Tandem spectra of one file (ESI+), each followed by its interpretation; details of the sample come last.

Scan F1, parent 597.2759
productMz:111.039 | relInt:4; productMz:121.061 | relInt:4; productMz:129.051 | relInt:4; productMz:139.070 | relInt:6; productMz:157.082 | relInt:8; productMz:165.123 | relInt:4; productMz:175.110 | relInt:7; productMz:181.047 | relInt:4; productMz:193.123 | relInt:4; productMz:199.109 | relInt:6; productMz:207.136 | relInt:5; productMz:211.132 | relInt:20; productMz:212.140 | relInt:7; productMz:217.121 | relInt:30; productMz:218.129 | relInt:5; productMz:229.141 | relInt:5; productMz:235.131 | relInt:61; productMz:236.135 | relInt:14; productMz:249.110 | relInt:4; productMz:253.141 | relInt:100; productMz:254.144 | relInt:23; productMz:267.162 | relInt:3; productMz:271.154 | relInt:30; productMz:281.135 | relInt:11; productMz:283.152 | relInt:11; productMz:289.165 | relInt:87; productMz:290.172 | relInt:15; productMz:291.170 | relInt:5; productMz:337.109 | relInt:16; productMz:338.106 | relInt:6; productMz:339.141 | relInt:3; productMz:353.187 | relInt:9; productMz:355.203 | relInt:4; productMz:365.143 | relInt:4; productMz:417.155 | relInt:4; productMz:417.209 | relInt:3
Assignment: C26H45O15+; most likely C26H44O15 as [M+H]+. No structure assigned. (p = 0.93). Eluted at 154 s.
Fragment ions: m/z 365.143 C15H25O10+; m/z 337.109 C13H21O10+; m/z 289.165 C14H25O6+; m/z 283.152 C15H23O5+; m/z 281.135 C15H21O5+; m/z 271.154 C14H23O5+; m/z 253.141 C14H21O4+; m/z 235.131 C14H19O3+; m/z 229.141 C12H21O4+; m/z 217.121 C14H17O2+; m/z 211.132 C12H19O3+; m/z 207.136 C13H19O2+; m/z 199.109 C14H15O+; m/z 193.123 C12H17O2+; m/z 181.047 C9H9O4+; m/z 175.110 C12H15O+

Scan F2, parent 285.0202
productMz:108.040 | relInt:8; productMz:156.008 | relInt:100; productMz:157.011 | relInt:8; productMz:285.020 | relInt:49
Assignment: Best structure, with high confidence: Sulfachloropyridazine, Nc1ccc(S(=O)(=O)Nc2ccc(Cl)nn2)cc1 (C10H9ClN4O2S, [M+H]+). (p = 0.90). Eluted at 158 s.
Candidates for C10H9ClN4O2S [M+H]+, with the chance of each: Sulfachloropyridazine, Nc1ccc(S(=O)(=O)Nc2ccc(Cl)nn2)cc1, p=0.90; Sulfaclozine, Nc1ccc(S(=O)(=O)Nc2cncc(Cl)n2)cc1, p=0.04; something else, p=0.06

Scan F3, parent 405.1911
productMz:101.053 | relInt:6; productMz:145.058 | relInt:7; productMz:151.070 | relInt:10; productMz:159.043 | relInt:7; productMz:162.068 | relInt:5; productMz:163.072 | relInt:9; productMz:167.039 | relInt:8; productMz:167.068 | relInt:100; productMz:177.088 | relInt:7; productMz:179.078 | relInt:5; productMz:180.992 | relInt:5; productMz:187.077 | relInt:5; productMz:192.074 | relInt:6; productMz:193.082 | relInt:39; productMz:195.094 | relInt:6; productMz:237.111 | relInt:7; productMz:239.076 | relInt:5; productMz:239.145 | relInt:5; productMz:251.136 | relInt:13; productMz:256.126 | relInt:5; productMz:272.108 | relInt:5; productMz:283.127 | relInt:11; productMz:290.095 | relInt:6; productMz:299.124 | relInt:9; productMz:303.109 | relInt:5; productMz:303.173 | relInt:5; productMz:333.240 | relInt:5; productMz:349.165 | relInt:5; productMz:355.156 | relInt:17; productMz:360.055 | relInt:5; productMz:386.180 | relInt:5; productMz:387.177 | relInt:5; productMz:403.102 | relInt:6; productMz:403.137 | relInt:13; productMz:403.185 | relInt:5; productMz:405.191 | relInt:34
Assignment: The ion is C22H29O7+. (p = 0.93). Eluted at 162 s.
Fragment ions: m/z 405.191 precursor; m/z 387.177 C22H27O6+ (H2O lost); m/z 355.156 C21H23O5+ (CH6O2 lost); m/z 349.165 C19H25O6+ (C3H4O lost); m/z 299.124 C18H19O4+; m/z 239.145 C10H23O6+; m/z 237.111 C13H17O4+; m/z 167.068 C9H11O3+; m/z 159.043 C10H7O2+

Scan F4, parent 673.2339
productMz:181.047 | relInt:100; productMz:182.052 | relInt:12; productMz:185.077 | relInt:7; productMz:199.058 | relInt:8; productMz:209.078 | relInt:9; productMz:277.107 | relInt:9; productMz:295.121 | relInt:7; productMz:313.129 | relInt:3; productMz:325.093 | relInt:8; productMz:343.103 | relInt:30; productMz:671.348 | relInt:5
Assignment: C30H41O17+; most likely C30H40O17 as [M+H]+. No structure assigned. (p = 0.96). Eluted at 164 s.
Fragment ions: m/z 343.103 C15H19O9+; m/z 325.093 C15H17O8+; m/z 277.107 C15H17O5+; m/z 209.078 C11H13O4+; m/z 199.058 C9H11O5+; m/z 181.047 C9H9O4+

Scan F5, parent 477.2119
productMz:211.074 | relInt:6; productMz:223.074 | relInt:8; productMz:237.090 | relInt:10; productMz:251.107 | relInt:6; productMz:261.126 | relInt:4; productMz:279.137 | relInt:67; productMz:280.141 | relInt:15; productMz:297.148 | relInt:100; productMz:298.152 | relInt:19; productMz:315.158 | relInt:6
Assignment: C25H33O9+; most likely C25H32O9 as [M+H]+. No structure assigned. (p = 0.98). Eluted at 173 s.
Fragment ions: m/z 315.158 C19H23O4+; m/z 297.148 C19H21O3+; m/z 279.137 C19H19O2+; m/z 251.107 C17H15O2+; m/z 237.090 C16H13O2+; m/z 223.074 C15H11O2+; m/z 211.074 C14H11O2+

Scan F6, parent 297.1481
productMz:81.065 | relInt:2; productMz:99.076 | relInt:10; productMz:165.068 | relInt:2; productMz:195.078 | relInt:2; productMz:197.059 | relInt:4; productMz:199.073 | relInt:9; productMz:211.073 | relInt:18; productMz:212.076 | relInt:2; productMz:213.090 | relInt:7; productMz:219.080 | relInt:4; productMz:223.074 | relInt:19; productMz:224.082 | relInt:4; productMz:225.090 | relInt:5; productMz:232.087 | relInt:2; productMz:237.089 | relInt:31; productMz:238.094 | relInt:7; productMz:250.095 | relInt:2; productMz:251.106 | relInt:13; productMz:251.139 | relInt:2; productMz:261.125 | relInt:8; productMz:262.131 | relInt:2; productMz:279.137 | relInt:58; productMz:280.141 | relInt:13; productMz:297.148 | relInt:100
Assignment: C19H21O3+; most likely C19H20O3 as [M+H]+. No structure assigned. (p = 0.93). Eluted at 173 s.
Fragment ions: m/z 297.148 precursor; m/z 279.137 C19H19O2+ (H2O lost); m/z 261.125 C19H17O+ (2 H2O lost); m/z 251.106 C17H15O2+ (C2H6O lost); m/z 237.089 C16H13O2+ (C3H8O lost); m/z 225.090 C15H13O2+ (C4H8O lost); m/z 223.074 C15H11O2+ (C4H10O lost); m/z 219.080 C16H11O+ (C3H10O2 lost); m/z 213.090 C14H13O2+ (C5H8O lost); m/z 211.073 C14H11O2+ (C5H10O lost); m/z 199.073 C13H11O2+ (C6H10O lost); m/z 197.059 C13H9O2+

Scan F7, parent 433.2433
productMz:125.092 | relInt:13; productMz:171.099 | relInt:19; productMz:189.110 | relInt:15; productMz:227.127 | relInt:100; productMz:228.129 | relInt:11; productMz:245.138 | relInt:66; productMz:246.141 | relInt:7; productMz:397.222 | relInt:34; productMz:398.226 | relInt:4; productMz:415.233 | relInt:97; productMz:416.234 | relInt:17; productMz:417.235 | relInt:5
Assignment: Best ion formula, uncertain: C21H37O9+. Eluted at 209 s.
Fragment ions: m/z 415.233 C21H35O8+ (H2O lost); m/z 397.222 C21H33O7+ (2 H2O lost); m/z 245.138 C12H21O5+; m/z 227.127 C12H19O4+; m/z 189.110 C9H17O4+; m/z 171.099 C9H15O3+

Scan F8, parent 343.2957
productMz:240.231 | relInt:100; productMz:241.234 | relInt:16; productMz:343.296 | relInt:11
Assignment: The ion is C19H39N2O3+. (p = 1.00). Eluted at 220 s.
Fragment ions: m/z 343.296 precursor; m/z 240.231 C15H30NO+

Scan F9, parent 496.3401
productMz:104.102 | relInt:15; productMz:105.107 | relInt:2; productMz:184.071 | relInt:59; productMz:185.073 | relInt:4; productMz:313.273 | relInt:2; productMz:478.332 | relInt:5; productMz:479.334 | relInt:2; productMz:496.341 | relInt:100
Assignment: [M]+ of LPC 16:0, C24H51NO7P; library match, given at the level the spectrum supports. Eluted at 264 s.
Fragment ions: m/z 496.341 precursor; m/z 478.332 C24H49NO6P+ (H2O lost); m/z 313.273 C19H37O3+; m/z 184.071 C5H15NO4P+

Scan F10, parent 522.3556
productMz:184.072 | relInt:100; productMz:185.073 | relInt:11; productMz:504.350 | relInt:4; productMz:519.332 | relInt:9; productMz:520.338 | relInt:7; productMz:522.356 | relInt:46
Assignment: The ion is C26H53NO7P+. (p = 1.00). Eluted at 265 s.
Fragment ions: m/z 522.356 precursor; m/z 184.072 C5H15NO4P+

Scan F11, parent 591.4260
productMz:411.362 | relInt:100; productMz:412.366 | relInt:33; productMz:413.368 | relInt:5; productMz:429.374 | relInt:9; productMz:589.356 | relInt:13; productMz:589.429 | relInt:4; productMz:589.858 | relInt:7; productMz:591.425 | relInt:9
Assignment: C35H59O7+; most likely C35H58O7 as [M+H]+. No structure assigned. (p = 0.94). Eluted at 315 s.
Candidates for C35H58O7 [M+H]+, with the chance of each: CCC(CCC(C)C1CCC2C3C(=O)C=C4CC(OC5OC(CO)C(O)C(O)C5O)CCC4(C)C3CCC12C)C(C)C, p=0.47; something else, p=0.53
Fragment ions: m/z 591.425 precursor; m/z 429.374 C29H49O2+; m/z 411.362 C29H47O+

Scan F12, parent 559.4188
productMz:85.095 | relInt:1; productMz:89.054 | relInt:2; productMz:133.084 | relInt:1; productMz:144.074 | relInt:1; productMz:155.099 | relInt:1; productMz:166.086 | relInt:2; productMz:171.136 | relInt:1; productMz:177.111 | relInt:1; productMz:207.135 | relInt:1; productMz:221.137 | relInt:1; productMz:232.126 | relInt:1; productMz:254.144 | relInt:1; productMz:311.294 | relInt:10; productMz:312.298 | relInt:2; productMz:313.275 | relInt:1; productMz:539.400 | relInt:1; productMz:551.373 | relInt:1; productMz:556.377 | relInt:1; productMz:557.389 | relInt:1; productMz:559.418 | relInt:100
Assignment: C29H60NaO8+; most likely C29H60O8 as [M+Na]+. No structure assigned. Likely class: Organooxygen compounds. This ion alone may not settle the call. (p = 0.90). Eluted at 330 s.
Fragment ions: m/z 559.418 precursor; m/z 313.275 C19H37O3+; m/z 311.294 C20H39O2+; m/z 171.136 C10H19O2+

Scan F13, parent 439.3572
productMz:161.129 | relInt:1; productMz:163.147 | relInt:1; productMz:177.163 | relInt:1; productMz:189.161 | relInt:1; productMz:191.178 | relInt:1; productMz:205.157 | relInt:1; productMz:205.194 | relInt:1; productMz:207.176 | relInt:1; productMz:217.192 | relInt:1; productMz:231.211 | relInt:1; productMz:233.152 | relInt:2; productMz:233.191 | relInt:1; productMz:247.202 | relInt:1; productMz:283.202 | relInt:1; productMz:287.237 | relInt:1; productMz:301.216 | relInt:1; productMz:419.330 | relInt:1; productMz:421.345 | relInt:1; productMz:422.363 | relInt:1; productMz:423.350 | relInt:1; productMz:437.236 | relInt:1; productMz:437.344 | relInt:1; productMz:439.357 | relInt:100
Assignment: Best ion formula, uncertain: C30H47O2+. (p = 0.83). Eluted at 352 s.
Fragment ions: m/z 439.357 precursor; m/z 421.345 C30H45O+ (H2O lost); m/z 301.216 C20H29O2+; m/z 287.237 C20H31O+; m/z 283.202 C20H27O+; m/z 233.191 C16H25O+; m/z 233.152 C15H21O2+; m/z 231.211 C17H27+; m/z 217.192 C16H25+; m/z 207.176 C14H23O+; m/z 205.194 C15H25+; m/z 205.157 C14H21O+; m/z 191.178 C14H23+; m/z 189.161 C14H21+; m/z 177.163 C13H21+; m/z 163.147 C12H19+

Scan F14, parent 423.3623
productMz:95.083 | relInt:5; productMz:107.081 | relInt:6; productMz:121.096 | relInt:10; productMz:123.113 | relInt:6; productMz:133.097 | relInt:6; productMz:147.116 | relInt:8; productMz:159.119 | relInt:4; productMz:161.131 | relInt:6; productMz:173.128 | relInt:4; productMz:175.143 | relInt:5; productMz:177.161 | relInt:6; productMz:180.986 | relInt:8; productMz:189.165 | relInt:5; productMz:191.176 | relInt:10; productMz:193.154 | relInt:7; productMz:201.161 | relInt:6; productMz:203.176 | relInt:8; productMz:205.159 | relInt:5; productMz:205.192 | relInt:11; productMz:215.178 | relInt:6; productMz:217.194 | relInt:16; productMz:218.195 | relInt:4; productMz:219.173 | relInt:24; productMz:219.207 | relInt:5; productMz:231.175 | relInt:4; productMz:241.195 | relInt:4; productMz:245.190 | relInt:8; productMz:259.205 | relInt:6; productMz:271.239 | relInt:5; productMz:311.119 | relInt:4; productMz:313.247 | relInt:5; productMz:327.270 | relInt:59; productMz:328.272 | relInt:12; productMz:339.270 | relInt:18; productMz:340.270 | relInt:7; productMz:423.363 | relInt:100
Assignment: The ion is C30H47O+. (p = 0.93). Eluted at 358 s.
Fragment ions: m/z 423.363 precursor; m/z 339.270 C24H35O+ (C6H12 lost); m/z 327.270 C23H35O+ (C7H12 lost); m/z 271.239 C20H31+; m/z 259.205 C18H27O+; m/z 245.190 C17H25O+; m/z 241.195 C18H25+; m/z 231.175 C16H23O+; m/z 219.173 C15H23O+; m/z 217.194 C16H25+; m/z 215.178 C16H23+; m/z 205.159 C14H21O+; m/z 203.176 C15H23+; m/z 201.161 C15H21+; m/z 177.161 C13H21+; m/z 161.131 C12H17+; m/z 147.116 C11H15+

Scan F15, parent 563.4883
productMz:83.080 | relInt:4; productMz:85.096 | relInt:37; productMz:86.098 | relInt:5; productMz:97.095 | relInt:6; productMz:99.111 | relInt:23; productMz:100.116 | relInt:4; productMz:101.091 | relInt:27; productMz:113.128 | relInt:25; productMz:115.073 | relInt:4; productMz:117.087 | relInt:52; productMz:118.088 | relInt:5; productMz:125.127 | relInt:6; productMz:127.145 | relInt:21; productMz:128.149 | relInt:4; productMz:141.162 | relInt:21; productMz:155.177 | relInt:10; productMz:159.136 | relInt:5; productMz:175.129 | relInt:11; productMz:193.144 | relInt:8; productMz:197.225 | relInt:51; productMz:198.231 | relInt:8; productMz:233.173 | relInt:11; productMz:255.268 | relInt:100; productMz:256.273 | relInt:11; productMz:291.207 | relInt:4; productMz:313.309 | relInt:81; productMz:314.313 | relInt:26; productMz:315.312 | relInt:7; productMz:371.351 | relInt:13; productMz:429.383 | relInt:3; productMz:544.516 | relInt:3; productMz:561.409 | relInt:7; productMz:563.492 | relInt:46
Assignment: C32H67O7+; most likely C32H66O7 as [M+H]+. No structure assigned. Likely class: Organooxygen compounds. (p = 0.93). Eluted at 385 s.
Candidates for C32H66O7 [M+H]+, with the chance of each: CCCCCCCCCCCCCCOCC(C)OCC(C)OCC(C)OCC(C)OCC(C)OCC(C)O (in silico), p=0.19; something else, p=0.81
Fragment ions: m/z 563.492 precursor; m/z 371.351 C23H47O3+; m/z 313.309 C20H41O2+; m/z 255.268 C17H35O+; m/z 233.173 C12H25O4+; m/z 197.225 C14H29+; m/z 193.144 C9H21O4+; m/z 159.136 C9H19O2+; m/z 155.177 C11H23+; m/z 141.162 C10H21+

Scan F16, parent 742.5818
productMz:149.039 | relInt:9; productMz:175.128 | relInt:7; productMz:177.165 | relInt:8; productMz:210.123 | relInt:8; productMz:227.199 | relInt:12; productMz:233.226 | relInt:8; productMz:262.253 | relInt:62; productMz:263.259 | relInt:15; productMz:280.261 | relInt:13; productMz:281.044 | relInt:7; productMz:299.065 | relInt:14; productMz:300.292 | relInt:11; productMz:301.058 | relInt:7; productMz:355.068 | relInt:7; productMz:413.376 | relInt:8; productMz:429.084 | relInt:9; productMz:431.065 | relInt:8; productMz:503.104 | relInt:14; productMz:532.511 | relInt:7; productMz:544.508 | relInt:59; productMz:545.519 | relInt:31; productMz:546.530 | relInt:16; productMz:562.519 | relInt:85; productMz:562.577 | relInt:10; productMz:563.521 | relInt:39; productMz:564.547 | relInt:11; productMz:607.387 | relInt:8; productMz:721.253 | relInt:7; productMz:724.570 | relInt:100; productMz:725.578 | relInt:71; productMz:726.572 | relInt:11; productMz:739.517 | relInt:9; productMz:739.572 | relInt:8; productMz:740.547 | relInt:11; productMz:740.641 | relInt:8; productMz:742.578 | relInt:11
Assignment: C42H80NO9+; most likely C42H79NO9 as [M+H]+. No structure assigned. (p = 0.94). Eluted at 388 s.
Fragment ions: m/z 742.578 precursor; m/z 724.570 C42H78NO8+ (H2O lost); m/z 564.547 C40H70N+; m/z 562.519 C36H68NO3+; m/z 544.508 C36H66NO2+; m/z 532.511 C35H66NO2+; m/z 280.261 C18H34NO+; m/z 262.253 C18H32N+; m/z 233.226 C17H29+; m/z 227.199 C14H27O2+

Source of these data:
Organism or sample type: Homo sapiens
MS platform: maXis
Clinical group: healthy
Material: skin
Data set: DrugMetabolism
